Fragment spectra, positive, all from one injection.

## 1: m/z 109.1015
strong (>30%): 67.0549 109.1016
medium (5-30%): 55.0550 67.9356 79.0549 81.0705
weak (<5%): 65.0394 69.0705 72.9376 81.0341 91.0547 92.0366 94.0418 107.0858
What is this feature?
Ion formula C8H13+; adduct and structure open. Possibly formed in the source. RT 4.0 min.
Peak formulas, by exact mass: 109.1016: precursor | 81.0705: C6H9+ | 79.0549: C6H7+ | 69.0705: C5H9+ | 67.0549: C5H7+ | 55.0550: C4H7+

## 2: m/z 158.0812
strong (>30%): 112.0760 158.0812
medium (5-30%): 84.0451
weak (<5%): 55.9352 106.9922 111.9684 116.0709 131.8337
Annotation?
Ion formula C7H12NO3+; adduct and structure open. Likely class: Carboxylic acids and derivatives. RT 4.1 min.
Possible structures (probability): 2-(ethylamino)pentanedioic acid, CCNC(CCC(=O)O)C(=O)O as [M+H-H2O]+, p=10% | 1-ethyl-5-oxopyrrolidine-2-carboxylic acid, CCN1C(=O)CCC1C(=O)O as [M+H]+, p=6% | other, p=84%
Peak formulas, by exact mass: 158.0812: precursor | 116.0709: C5H10NO2+ | 112.0760: C6H10NO+ | 84.0451: C4H6NO+

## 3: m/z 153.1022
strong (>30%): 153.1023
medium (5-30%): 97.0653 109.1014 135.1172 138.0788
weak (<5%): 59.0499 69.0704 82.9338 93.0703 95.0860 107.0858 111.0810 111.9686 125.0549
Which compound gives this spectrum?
Likely formula C8H12N2O ([M+H]+, ion C8H13N2O+). RT 4.1 min.
Peak formulas, by exact mass: 153.1023: precursor | 138.0788: C7H10N2O+• | 111.0810: C7H11O+ | 97.0653: C6H9O+ | 95.0860: C7H11+ | 93.0703: C7H9+ | 69.0704: C5H9+ | 59.0499: C3H7O+

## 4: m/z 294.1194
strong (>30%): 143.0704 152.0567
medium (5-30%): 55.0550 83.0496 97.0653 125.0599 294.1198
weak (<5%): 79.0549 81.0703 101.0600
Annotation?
Likely formula C12H15N5O4 ([M+H]+, ion C12H16N5O4+). RT 4.1 min.
Possible structures for C12H15N5O4 [M+H]+ (probability): O=C(O)CCCCCC(=O)Nc1nc2[nH]cnc2c(=O)[nH]1 (in silico), p=14% | CC(=O)C1CC(n2cnc3c(=O)[nH]c(N)nc32)OC1CO, p=3% | other, p=83%
Peak formulas, by exact mass: 294.1198: precursor | 152.0567: C5H6N5O+ | 143.0704: C7H11O3+ | 125.0599: C7H9O2+ | 97.0653: C6H9O+ | 83.0496: C5H7O+ | 55.0550: C4H7+

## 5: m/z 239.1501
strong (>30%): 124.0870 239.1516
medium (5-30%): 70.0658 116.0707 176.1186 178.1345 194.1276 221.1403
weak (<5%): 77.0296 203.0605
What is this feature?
Ion formula C11H19N4O2+; adduct and structure open. RT 4.1 min.
Peak formulas, by exact mass: 239.1516: precursor | 178.1345: C10H16N3+ | 176.1186: C10H14N3+ | 124.0870: C6H10N3+ | 116.0707: C5H10NO2+ | 70.0658: C4H8N+

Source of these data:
Organism or sample type: Caenorhabditis elegans
MS platform: Q Exactive HF
Genotype: wild type (N2)
Method: MS2 acquisition: top5
Material: worm body (endo-metabolome)
Dataset: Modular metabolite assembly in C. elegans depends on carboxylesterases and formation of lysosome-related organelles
